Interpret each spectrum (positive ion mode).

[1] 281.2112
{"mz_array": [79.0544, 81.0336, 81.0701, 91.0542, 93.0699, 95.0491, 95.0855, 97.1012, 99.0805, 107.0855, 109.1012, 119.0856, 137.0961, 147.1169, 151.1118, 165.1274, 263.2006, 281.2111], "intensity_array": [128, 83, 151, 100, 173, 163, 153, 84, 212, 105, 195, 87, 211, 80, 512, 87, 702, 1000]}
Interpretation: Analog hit: FA 18:2;O3 | [M+H-2H2O]+ | delta -12.0000 | -C. That gives C17H29O3+. The scaffold is a hypothesis. RT = 6.4 min.
Peak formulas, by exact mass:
- 281.2111: precursor
- 263.2006: C17H27O2+ (loss of H2O)
- 151.1118: C10H15O+
- 147.1169: C11H15+
- 137.0961: C9H13O+
- 119.0856: C9H11+
- 109.1012: C8H13+
- 107.0855: C8H11+
- 97.1012: C7H13+
- 95.0855: C7H11+
- 95.0491: C6H7O+
- 93.0699: C7H9+
- 91.0542: C7H7+
- 81.0701: C6H9+
- 79.0544: C6H7+

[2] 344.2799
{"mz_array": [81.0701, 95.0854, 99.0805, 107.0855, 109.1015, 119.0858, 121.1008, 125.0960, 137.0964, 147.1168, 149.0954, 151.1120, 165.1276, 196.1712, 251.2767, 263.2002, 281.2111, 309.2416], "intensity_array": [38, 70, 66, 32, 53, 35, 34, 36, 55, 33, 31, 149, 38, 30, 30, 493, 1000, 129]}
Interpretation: Composition C19H38NO4+; not identified further. Estimated probability 1.00. RT = 6.4 min.
Peak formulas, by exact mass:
- 309.2416: C19H33O3+ (loss of H2O + NH3)
- 281.2111: C17H29O3+ (loss of C2H9NO)
- 263.2002: C17H27O2+ (loss of C2H11NO2)
- 151.1120: C10H15O+
- 137.0964: C9H13O+
- 109.1015: C8H13+
- 99.0805: C6H11O+
- 95.0854: C7H11+

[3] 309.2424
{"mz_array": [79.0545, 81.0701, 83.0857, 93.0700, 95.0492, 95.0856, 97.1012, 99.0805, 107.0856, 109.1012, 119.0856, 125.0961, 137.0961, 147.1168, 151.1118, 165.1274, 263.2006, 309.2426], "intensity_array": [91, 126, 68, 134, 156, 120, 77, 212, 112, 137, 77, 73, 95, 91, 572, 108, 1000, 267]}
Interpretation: Ion C19H33O3+, likely [M+H]+ of C19H32O3; structure open. Class: Fatty Acyls. Estimated probability 0.97. RT = 6.4 min.
Peak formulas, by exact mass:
- 309.2426: precursor
- 263.2006: C17H27O2+ (loss of C2H6O)
- 165.1274: C11H17O+
- 151.1118: C10H15O+
- 147.1168: C11H15+
- 137.0961: C9H13O+
- 119.0856: C9H11+
- 109.1012: C8H13+
- 107.0856: C8H11+
- 99.0805: C6H11O+
- 97.1012: C7H13+
- 95.0856: C7H11+
- 95.0492: C6H7O+
- 93.0700: C7H9+
- 83.0857: C6H11+
- 81.0701: C6H9+
- 79.0545: C6H7+

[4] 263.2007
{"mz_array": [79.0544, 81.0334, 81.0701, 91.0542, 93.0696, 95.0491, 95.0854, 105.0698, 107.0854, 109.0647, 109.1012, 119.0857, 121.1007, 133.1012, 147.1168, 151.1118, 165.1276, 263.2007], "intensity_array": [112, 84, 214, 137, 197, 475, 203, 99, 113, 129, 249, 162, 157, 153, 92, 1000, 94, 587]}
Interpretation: Composition C17H27O2+; not identified further. Estimated probability 1.00. RT = 6.4 min.
Peak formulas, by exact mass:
- 263.2007: precursor
- 165.1276: C11H17O+ (loss of C6H10O)
- 151.1118: C10H15O+
- 147.1168: C11H15+
- 119.0857: C9H11+
- 109.1012: C8H13+
- 109.0647: C7H9O+
- 107.0854: C8H11+
- 105.0698: C8H9+
- 95.0854: C7H11+
- 95.0491: C6H7O+
- 93.0696: C7H9+
- 91.0542: C7H7+
- 81.0701: C6H9+
- 81.0334: C5H5O+
- 79.0544: C6H7+

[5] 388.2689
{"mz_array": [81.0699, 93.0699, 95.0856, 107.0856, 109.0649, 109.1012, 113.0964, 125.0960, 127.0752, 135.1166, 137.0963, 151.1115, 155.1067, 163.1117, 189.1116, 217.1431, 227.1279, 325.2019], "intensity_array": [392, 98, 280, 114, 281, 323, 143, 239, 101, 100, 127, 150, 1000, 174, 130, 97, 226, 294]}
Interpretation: Composition C20H38NO6+; not identified further. Estimated probability 0.98. RT = 6.4 min.
Peak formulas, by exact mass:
- 325.2019: C18H29O5+ (loss of C2H9NO)
- 227.1279: C12H19O4+
- 217.1431: C11H21O4+
- 189.1116: C9H17O4+
- 163.1117: C11H15O+
- 155.1067: C9H15O2+
- 151.1115: C10H15O+
- 137.0963: C9H13O+
- 135.1166: C10H15+
- 127.0752: C7H11O2+
- 113.0964: C7H13O+
- 109.1012: C8H13+
- 109.0649: C7H9O+
- 107.0856: C8H11+
- 95.0856: C7H11+
- 93.0699: C7H9+
- 81.0699: C6H9+

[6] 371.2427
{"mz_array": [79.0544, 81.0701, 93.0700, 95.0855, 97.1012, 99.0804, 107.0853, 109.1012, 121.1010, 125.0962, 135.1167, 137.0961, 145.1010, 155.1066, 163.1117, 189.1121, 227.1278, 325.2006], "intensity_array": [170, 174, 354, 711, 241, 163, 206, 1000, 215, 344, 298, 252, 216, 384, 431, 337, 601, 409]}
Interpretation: Composition C20H35O6+; not identified further. Estimated probability 0.99. RT = 6.5 min.
Peak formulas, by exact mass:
- 325.2006: C18H29O5+ (loss of C2H6O)
- 227.1278: C12H19O4+
- 189.1121: C9H17O4+
- 163.1117: C11H15O+
- 155.1066: C9H15O2+
- 145.1010: C11H13+
- 137.0961: C9H13O+
- 135.1167: C10H15+
- 109.1012: C8H13+
- 107.0853: C8H11+
- 99.0804: C6H11O+
- 97.1012: C7H13+
- 95.0855: C7H11+
- 93.0700: C7H9+
- 81.0701: C6H9+
- 79.0544: C6H7+

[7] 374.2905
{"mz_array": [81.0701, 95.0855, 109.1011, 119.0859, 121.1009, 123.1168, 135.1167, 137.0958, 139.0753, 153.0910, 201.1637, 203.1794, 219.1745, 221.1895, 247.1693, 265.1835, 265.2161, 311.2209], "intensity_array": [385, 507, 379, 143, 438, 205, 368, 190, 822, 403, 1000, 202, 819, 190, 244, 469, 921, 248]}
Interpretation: Ion C20H40NO5+, likely [M+NH4]+ of C20H36O5; structure open. Estimated probability 0.93. RT = 6.5 min.
Peak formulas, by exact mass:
- 311.2209: C18H31O4+ (loss of C2H9NO)
- 265.2161: C17H29O2+
- 203.1794: C15H23+
- 201.1637: C15H21+
- 153.0910: C9H13O2+
- 139.0753: C8H11O2+
- 137.0958: C9H13O+
- 135.1167: C10H15+
- 123.1168: C9H15+
- 119.0859: C9H11+
- 109.1011: C8H13+
- 95.0855: C7H11+
- 81.0701: C6H9+

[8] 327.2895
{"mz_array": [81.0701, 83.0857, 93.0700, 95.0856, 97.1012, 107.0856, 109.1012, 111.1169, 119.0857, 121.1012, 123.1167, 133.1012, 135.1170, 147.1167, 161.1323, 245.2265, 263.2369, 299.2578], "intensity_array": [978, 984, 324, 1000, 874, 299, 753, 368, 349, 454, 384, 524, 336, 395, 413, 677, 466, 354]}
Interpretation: Composition C20H39O3+; not identified further. Estimated probability 1.00. RT = 6.5 min.
Peak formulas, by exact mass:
- 299.2578: C18H35O3+ (loss of C2H4)
- 263.2369: C18H31O+ (loss of C2H8O2)
- 245.2265: C18H29+ (loss of C2H10O3)
- 161.1323: C12H17+
- 147.1167: C11H15+
- 135.1170: C10H15+
- 123.1167: C9H15+
- 119.0857: C9H11+
- 111.1169: C8H15+
- 109.1012: C8H13+
- 107.0856: C8H11+
- 97.1012: C7H13+
- 95.0856: C7H11+
- 93.0700: C7H9+
- 83.0857: C6H11+
- 81.0701: C6H9+

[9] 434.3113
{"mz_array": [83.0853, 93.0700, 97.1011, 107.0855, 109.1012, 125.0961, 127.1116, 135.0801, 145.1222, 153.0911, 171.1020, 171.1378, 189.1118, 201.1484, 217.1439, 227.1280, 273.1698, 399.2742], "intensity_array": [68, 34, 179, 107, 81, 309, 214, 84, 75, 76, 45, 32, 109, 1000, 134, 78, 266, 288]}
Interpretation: Ion C22H44NO7+, likely [M+NH4]+ of C22H40O7; structure open. Estimated probability 1.00. RT = 6.5 min.
Structure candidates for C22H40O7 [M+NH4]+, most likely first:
- CCCCCCCC(=O)OCC(CO)OC(=O)CCCCCCCC(=O)OCC (in silico) (0.05)
- CCCCCCCC(=O)OCC(O)COC(=O)CCCCCCCC(=O)OCC (in silico) (0.05)
- CCCCCCCC(=O)OC(CO)COC(=O)CCCCCCCC(=O)OCC (in silico) (0.04)
- something else (0.86)
Peak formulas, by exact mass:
- 399.2742: C22H39O6+ (loss of H2O + NH3)
- 273.1698: C14H25O5+
- 227.1280: C12H19O4+
- 217.1439: C11H21O4+
- 201.1484: C11H21O3+
- 189.1118: C9H17O4+
- 171.1020: C9H15O3+
- 153.0911: C9H13O2+
- 145.1222: C8H17O2+
- 127.1116: C8H15O+
- 109.1012: C8H13+
- 107.0855: C8H11+
- 97.1011: C7H13+
- 83.0853: C6H11+

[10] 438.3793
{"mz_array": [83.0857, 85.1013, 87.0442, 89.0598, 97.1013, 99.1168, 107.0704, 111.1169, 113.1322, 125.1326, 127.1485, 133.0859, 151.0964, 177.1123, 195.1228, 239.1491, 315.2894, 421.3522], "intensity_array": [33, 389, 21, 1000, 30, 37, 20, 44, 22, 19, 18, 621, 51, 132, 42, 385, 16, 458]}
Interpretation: Ion C23H52NO6+, likely [M+NH4]+ of C23H48O6; structure open. Estimated probability 0.99. RT = 6.5 min.
Structure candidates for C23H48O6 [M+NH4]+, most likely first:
- 2-[2-[2-[2-(2-tridecoxyethoxy)ethoxy]ethoxy]ethoxy]ethanol, CCCCCCCCCCCCCOCCOCCOCCOCCOCCO (0.30)
- something else (0.70)
Peak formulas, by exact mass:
- 421.3522: C23H49O6+ (loss of NH3)
- 239.1491: C10H23O6+
- 195.1228: C8H19O5+
- 151.0964: C6H15O4+
- 111.1169: C8H15+
- 85.1013: C6H13+

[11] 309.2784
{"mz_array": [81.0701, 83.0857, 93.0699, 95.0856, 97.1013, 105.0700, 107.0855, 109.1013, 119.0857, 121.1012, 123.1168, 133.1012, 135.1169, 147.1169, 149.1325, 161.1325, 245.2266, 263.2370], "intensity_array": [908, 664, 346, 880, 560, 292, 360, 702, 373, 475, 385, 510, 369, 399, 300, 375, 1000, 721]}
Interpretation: Composition C20H37O2+; not identified further. Estimated probability 1.00. RT = 6.5 min.
Peak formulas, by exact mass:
- 263.2370: C18H31O+ (loss of C2H6O)
- 245.2266: C18H29+ (loss of C2H8O2)
- 161.1325: C12H17+
- 149.1325: C11H17+
- 147.1169: C11H15+
- 135.1169: C10H15+
- 123.1168: C9H15+
- 119.0857: C9H11+
- 109.1013: C8H13+
- 107.0855: C8H11+
- 105.0700: C8H9+
- 97.1013: C7H13+
- 95.0856: C7H11+
- 93.0699: C7H9+
- 83.0857: C6H11+
- 81.0701: C6H9+

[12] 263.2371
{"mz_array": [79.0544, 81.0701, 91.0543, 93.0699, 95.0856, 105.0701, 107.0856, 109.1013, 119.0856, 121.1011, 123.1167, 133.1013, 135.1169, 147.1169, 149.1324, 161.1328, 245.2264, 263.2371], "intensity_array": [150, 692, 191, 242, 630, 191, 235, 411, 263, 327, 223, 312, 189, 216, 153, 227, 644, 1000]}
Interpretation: Composition C18H31O+; not identified further. Class: Fatty Acyls. Estimated probability 1.00. RT = 6.6 min.
Peak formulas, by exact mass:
- 263.2371: precursor
- 245.2264: C18H29+ (loss of H2O)
- 161.1328: C12H17+
- 149.1324: C11H17+
- 147.1169: C11H15+
- 135.1169: C10H15+
- 123.1167: C9H15+
- 119.0856: C9H11+
- 109.1013: C8H13+
- 107.0856: C8H11+
- 105.0701: C8H9+
- 95.0856: C7H11+
- 93.0699: C7H9+
- 91.0543: C7H7+
- 81.0701: C6H9+
- 79.0544: C6H7+

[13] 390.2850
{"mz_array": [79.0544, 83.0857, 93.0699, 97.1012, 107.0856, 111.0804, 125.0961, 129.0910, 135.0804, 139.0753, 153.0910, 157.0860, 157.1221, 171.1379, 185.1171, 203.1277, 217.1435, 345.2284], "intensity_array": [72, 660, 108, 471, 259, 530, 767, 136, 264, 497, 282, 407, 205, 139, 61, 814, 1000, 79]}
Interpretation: Ion C20H40NO6+, likely [M+NH4]+ of C20H36O6; structure open. Class: Fatty Acyls. Estimated probability 0.96. RT = 6.6 min.
Peak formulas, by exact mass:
- 345.2284: C18H33O6+ (loss of C2H7N)
- 217.1435: C11H21O4+
- 203.1277: C10H19O4+
- 185.1171: C10H17O3+
- 171.1379: C10H19O2+
- 157.1221: C9H17O2+
- 157.0860: C8H13O3+
- 153.0910: C9H13O2+
- 139.0753: C8H11O2+
- 129.0910: C7H13O2+
- 111.0804: C7H11O+
- 107.0856: C8H11+
- 97.1012: C7H13+
- 93.0699: C7H9+
- 83.0857: C6H11+
- 79.0544: C6H7+

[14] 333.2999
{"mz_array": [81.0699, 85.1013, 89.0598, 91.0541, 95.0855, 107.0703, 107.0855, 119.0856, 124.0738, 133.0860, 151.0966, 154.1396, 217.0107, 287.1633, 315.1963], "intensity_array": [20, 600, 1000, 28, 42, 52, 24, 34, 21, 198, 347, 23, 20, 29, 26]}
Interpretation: Composition C19H41O4+; not identified further. Estimated probability 1.00. RT = 6.6 min.
Peak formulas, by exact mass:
- 151.0966: C6H15O4+
- 107.0703: C4H11O3+
- 95.0855: C7H11+
- 85.1013: C6H13+

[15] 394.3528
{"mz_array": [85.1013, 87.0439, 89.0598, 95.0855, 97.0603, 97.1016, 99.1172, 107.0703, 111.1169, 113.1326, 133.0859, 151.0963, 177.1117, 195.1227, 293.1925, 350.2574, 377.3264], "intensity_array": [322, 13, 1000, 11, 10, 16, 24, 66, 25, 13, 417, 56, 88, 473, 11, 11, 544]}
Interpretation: Ion C21H48NO5+, likely [M+NH4]+ of C21H44O5; structure open. Class: Organooxygen compounds. Estimated probability 0.93. RT = 6.6 min.
Structure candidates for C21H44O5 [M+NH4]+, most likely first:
- 2-[2-[2-(2-tridecoxyethoxy)ethoxy]ethoxy]ethanol, CCCCCCCCCCCCCOCCOCCOCCOCCO (0.13)
- 2-[2-[2-(2-tridecan-7-yloxyethoxy)ethoxy]ethoxy]ethanol, CCCCCCC(CCCCCC)OCCOCCOCCOCCO (0.06)
- CCCCCCCCCCCC(C)OCCOCCOCCOCCO (in silico) (0.04)
- something else (0.77)
Peak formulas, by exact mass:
- 377.3264: C21H45O5+ (loss of NH3)
- 195.1227: C8H19O5+
- 151.0963: C6H15O4+
- 107.0703: C4H11O3+
- 85.1013: C6H13+

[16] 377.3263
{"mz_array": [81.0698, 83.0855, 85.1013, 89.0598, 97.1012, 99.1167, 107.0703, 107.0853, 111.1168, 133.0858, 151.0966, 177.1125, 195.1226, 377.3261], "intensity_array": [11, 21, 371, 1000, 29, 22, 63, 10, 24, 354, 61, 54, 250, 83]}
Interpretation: Composition C21H45O5+; not identified further. Estimated probability 1.00. RT = 6.7 min.
Peak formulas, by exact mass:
- 377.3261: precursor
- 195.1226: C8H19O5+
- 151.0966: C6H15O4+
- 107.0703: C4H11O3+
- 85.1013: C6H13+

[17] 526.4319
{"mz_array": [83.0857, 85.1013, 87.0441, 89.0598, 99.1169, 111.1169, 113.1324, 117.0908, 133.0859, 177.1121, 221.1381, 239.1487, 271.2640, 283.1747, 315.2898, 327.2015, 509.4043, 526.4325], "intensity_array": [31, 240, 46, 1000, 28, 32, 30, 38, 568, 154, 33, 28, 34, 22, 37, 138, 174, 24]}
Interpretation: Ion C27H60NO8+, likely [M+NH4]+ of C27H56O8; structure open. Class: Organooxygen compounds. Estimated probability 0.96. RT = 6.7 min.
Structure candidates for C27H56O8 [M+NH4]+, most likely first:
- CCCCCCCCCCCCCOCCOCCOCCOCCOCCOCCOCCO (0.19)
- CCCCCCCCCCCC(C)OCCOCCOCCOCCOCCOCCOCCO (in silico) (0.10)
- something else (0.71)
Peak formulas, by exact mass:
- 526.4325: precursor
- 509.4043: C27H57O8+ (loss of NH3)
- 327.2015: C14H31O8+
- 87.0441: C4H7O2+
- 85.1013: C6H13+

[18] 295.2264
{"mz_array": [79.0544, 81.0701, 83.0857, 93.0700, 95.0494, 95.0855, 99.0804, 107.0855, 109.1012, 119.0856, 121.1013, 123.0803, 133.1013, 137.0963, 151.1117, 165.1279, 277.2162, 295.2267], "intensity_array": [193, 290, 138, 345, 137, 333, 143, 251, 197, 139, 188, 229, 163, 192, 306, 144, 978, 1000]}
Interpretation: Composition C18H31O3+; not identified further. Estimated probability 1.00. RT = 6.7 min.
Peak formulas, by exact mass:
- 295.2267: precursor
- 277.2162: C18H29O2+ (loss of H2O)
- 165.1279: C11H17O+
- 151.1117: C10H15O+
- 137.0963: C9H13O+
- 119.0856: C9H11+
- 109.1012: C8H13+
- 107.0855: C8H11+
- 99.0804: C6H11O+
- 95.0855: C7H11+
- 95.0494: C6H7O+
- 93.0700: C7H9+
- 83.0857: C6H11+
- 81.0701: C6H9+
- 79.0544: C6H7+

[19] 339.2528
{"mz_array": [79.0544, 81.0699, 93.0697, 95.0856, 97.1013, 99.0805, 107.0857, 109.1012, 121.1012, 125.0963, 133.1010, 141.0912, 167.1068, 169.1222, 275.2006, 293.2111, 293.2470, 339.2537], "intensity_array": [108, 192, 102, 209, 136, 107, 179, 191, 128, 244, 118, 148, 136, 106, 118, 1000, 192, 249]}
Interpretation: Ion C20H35O4+, likely [M+H]+ of C20H34O4; structure open. Estimated probability 0.85. RT = 6.7 min.
Peak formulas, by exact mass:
- 339.2537: precursor
- 293.2470: C19H33O2+ (loss of CH2O2)
- 293.2111: C18H29O3+ (loss of C2H6O)
- 275.2006: C18H27O2+ (loss of C2H8O2)
- 169.1222: C10H17O2+
- 167.1068: C10H15O2+
- 141.0912: C8H13O2+
- 109.1012: C8H13+
- 107.0857: C8H11+
- 99.0805: C6H11O+
- 97.1013: C7H13+
- 95.0856: C7H11+
- 93.0697: C7H9+
- 81.0699: C6H9+
- 79.0544: C6H7+

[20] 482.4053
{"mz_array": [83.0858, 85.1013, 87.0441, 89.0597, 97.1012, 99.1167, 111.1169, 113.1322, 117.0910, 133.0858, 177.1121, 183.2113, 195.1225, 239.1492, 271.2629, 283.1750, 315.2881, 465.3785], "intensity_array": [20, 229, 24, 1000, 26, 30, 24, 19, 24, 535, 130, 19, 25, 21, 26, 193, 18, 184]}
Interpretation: Ion C25H56NO7+, likely [M+NH4]+ of C25H52O7; structure open. Class: Organooxygen compounds. Estimated probability 0.99. RT = 6.7 min.
Structure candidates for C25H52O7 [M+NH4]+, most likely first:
- CCCCCCCCCCCCCOCCOCCOCCOCCOCCOCCO (0.30)
- CC(C)CCCCCCCCCCOCCOCCOCCOCCOCCOCCO (0.09)
- something else (0.61)
Peak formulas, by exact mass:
- 465.3785: C25H53O7+ (loss of NH3)
- 283.1750: C12H27O7+
- 85.1013: C6H13+

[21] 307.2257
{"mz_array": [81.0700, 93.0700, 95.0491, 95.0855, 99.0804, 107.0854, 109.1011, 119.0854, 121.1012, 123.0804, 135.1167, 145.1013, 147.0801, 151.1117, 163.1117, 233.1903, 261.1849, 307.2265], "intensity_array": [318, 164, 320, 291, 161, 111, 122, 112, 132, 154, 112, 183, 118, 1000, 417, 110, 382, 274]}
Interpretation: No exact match. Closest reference: FA 18:3;O2 ([M+H-H2O]+ 293.2111), shifted by +14.0157 (+CH2). Ion formula C19H31O3+. The link is tentative. RT = 6.7 min.
Peak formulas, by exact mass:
- 307.2265: precursor
- 163.1117: C11H15O+
- 151.1117: C10H15O+
- 147.0801: C10H11O+
- 145.1013: C11H13+
- 135.1167: C10H15+
- 119.0854: C9H11+
- 109.1011: C8H13+
- 107.0854: C8H11+
- 99.0804: C6H11O+
- 95.0855: C7H11+
- 95.0491: C6H7O+
- 93.0700: C7H9+
- 81.0700: C6H9+

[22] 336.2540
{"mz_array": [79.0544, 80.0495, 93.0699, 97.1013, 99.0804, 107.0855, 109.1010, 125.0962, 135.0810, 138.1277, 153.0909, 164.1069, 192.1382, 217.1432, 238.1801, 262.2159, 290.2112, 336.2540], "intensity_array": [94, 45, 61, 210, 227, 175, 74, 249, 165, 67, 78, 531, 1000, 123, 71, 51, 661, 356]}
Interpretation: Ion C20H34NO3+, likely [M+H]+ of C20H33NO3; structure open. Estimated probability 0.95. RT = 6.8 min.
Peak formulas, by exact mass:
- 336.2540: precursor
- 290.2112: C18H28NO2+ (loss of C2H6O)
- 262.2159: C17H28NO+ (loss of C3H6O2)
- 238.1801: C14H24NO2+ (loss of C6H10O)
- 192.1382: C12H18NO+
- 164.1069: C10H14NO+
- 153.0909: C9H13O2+
- 138.1277: C9H16N+
- 109.1010: C8H13+
- 107.0855: C8H11+
- 99.0804: C6H11O+
- 97.1013: C7H13+
- 93.0699: C7H9+
- 80.0495: C5H6N+
- 79.0544: C6H7+

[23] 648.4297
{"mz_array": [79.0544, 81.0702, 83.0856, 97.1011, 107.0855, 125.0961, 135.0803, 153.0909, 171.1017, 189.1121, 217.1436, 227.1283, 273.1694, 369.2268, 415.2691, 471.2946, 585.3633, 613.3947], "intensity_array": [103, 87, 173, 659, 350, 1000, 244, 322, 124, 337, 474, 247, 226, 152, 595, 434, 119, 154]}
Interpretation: Ion C33H62NO11+, likely [M+NH4]+ of C33H58O11; structure open. Estimated probability 0.99. RT = 6.8 min.
Peak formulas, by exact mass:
- 613.3947: C33H57O10+ (loss of H2O + NH3)
- 585.3633: C31H53O10+ (loss of C2H9NO)
- 471.2946: C25H43O8+
- 415.2691: C22H39O7+
- 369.2268: C20H33O6+
- 273.1694: C14H25O5+
- 227.1283: C12H19O4+
- 217.1436: C11H21O4+
- 189.1121: C9H17O4+
- 171.1017: C9H15O3+
- 153.0909: C9H13O2+
- 107.0855: C8H11+
- 97.1011: C7H13+
- 83.0856: C6H11+
- 81.0702: C6H9+
- 79.0544: C6H7+

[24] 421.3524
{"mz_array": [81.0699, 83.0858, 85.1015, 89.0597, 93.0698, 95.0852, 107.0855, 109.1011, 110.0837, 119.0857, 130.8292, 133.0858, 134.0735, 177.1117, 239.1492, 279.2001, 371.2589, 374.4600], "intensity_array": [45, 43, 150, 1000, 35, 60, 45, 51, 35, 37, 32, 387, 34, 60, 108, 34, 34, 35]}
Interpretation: Ion C23H49O6+, likely [M+H]+ of C23H48O6; structure open. Estimated probability 0.97. RT = 6.9 min.
Structure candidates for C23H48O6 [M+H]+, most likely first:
- 2-[2-[2-[2-(2-tridecoxyethoxy)ethoxy]ethoxy]ethoxy]ethanol, CCCCCCCCCCCCCOCCOCCOCCOCCOCCO (0.30)
- CCCCCCC(C)CCCCCOCCOCCOCCOCCOCCO (in silico) (0.03)
- something else (0.67)
Peak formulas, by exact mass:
- 239.1492: C10H23O6+
- 109.1011: C8H13+
- 107.0855: C8H11+
- 95.0852: C7H11+
- 85.1015: C6H13+
- 83.0858: C6H11+
- 81.0699: C6H9+

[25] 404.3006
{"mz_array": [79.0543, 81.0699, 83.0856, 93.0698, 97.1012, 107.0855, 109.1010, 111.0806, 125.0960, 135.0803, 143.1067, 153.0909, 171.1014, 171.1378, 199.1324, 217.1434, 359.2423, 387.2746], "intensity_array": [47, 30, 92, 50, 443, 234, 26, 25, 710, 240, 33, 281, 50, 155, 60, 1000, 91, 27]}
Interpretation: Ion C21H42NO6+, likely [M+NH4]+ of C21H38O6; structure open. Estimated probability 0.99. RT = 6.9 min.
Structure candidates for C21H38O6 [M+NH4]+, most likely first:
- CCOC(=O)CCCCCCCOC(=O)CCCCCCCC(=O)OCC (in silico) (0.12)
- CCOC(=O)CCCCCCCC(=O)OCCCCCCCCCC(=O)O (in silico) (0.07)
- something else (0.81)
Peak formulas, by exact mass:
- 359.2423: C19H35O6+ (loss of C2H7N)
- 217.1434: C11H21O4+
- 199.1324: C11H19O3+
- 171.1378: C10H19O2+
- 171.1014: C9H15O3+
- 153.0909: C9H13O2+
- 107.0855: C8H11+
- 97.1012: C7H13+
- 93.0698: C7H9+
- 83.0856: C6H11+
- 79.0543: C6H7+

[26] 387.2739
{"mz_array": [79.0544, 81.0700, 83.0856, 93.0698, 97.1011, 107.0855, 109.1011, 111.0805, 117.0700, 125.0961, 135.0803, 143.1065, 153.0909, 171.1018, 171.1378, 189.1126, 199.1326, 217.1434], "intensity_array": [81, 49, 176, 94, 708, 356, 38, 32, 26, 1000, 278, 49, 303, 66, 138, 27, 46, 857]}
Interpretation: Ion C21H39O6+, likely [M+H]+ of C21H38O6; structure open. Estimated probability 0.99. RT = 6.9 min.
Structure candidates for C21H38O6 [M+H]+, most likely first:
- CCOC(=O)CCCCCCCOC(=O)CCCCCCCC(=O)OCC (in silico) (0.15)
- something else (0.85)
Peak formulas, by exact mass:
- 217.1434: C11H21O4+
- 199.1326: C11H19O3+
- 171.1378: C10H19O2+
- 171.1018: C9H15O3+
- 153.0909: C9H13O2+
- 143.1065: C8H15O2+
- 107.0855: C8H11+
- 97.1011: C7H13+
- 93.0698: C7H9+
- 83.0856: C6H11+
- 81.0700: C6H9+
- 79.0544: C6H7+

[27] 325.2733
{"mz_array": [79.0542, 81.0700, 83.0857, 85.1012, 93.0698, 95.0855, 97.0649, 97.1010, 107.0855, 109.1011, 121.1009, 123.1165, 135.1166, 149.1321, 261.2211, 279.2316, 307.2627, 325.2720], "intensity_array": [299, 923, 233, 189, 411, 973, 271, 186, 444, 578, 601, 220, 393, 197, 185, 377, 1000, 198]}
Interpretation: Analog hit: FA 20:2 | [M+H]+ | delta +15.9949 | +O. Likely C20H36O3, observed as [M+H]+. Likely change: an extra oxygen (hydroxylated or oxidized form). The scaffold is a hypothesis. RT = 6.9 min.
Peak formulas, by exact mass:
- 325.2720: precursor
- 307.2627: C20H35O2+ (loss of H2O)
- 149.1321: C11H17+
- 135.1166: C10H15+
- 123.1165: C9H15+
- 109.1011: C8H13+
- 107.0855: C8H11+
- 97.1010: C7H13+
- 97.0649: C6H9O+
- 95.0855: C7H11+
- 93.0698: C7H9+
- 85.1012: C6H13+
- 83.0857: C6H11+
- 81.0700: C6H9+
- 79.0542: C6H7+

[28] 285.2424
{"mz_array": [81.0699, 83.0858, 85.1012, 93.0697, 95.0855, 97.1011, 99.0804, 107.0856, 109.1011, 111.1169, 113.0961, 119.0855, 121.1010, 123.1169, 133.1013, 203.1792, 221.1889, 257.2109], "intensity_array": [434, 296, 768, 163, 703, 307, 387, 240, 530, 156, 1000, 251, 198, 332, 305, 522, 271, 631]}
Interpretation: Composition C17H33O3+; not identified further. Estimated probability 0.99. RT = 6.9 min.
Peak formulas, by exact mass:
- 257.2109: C15H29O3+ (loss of C2H4)
- 203.1792: C15H23+ (loss of C2H10O3)
- 123.1169: C9H15+
- 119.0855: C9H11+
- 113.0961: C7H13O+
- 111.1169: C8H15+
- 109.1011: C8H13+
- 107.0856: C8H11+
- 99.0804: C6H11O+
- 97.1011: C7H13+
- 95.0855: C7H11+
- 93.0697: C7H9+
- 85.1012: C6H13+
- 83.0858: C6H11+
- 81.0699: C6H9+

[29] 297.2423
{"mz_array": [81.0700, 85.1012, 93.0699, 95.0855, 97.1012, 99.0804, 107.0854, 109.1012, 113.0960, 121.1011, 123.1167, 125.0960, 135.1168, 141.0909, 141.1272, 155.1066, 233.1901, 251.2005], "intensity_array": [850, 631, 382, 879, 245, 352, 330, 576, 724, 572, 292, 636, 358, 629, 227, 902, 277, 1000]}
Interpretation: Composition C18H33O3+; not identified further. Estimated probability 1.00. RT = 6.9 min.
Peak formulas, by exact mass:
- 251.2005: C16H27O2+ (loss of C2H6O)
- 233.1901: C16H25O+ (loss of C2H8O2)
- 155.1066: C9H15O2+
- 141.1272: C9H17O+
- 141.0909: C8H13O2+
- 135.1168: C10H15+
- 123.1167: C9H15+
- 113.0960: C7H13O+
- 109.1012: C8H13+
- 107.0854: C8H11+
- 99.0804: C6H11O+
- 97.1012: C7H13+
- 95.0855: C7H11+
- 93.0699: C7H9+
- 85.1012: C6H13+
- 81.0700: C6H9+

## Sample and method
Species named by the depositors: Homo sapiens
Acquired on: Q Exactive
Sample: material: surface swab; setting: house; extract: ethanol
Title: Homechem LCMS data
Accession: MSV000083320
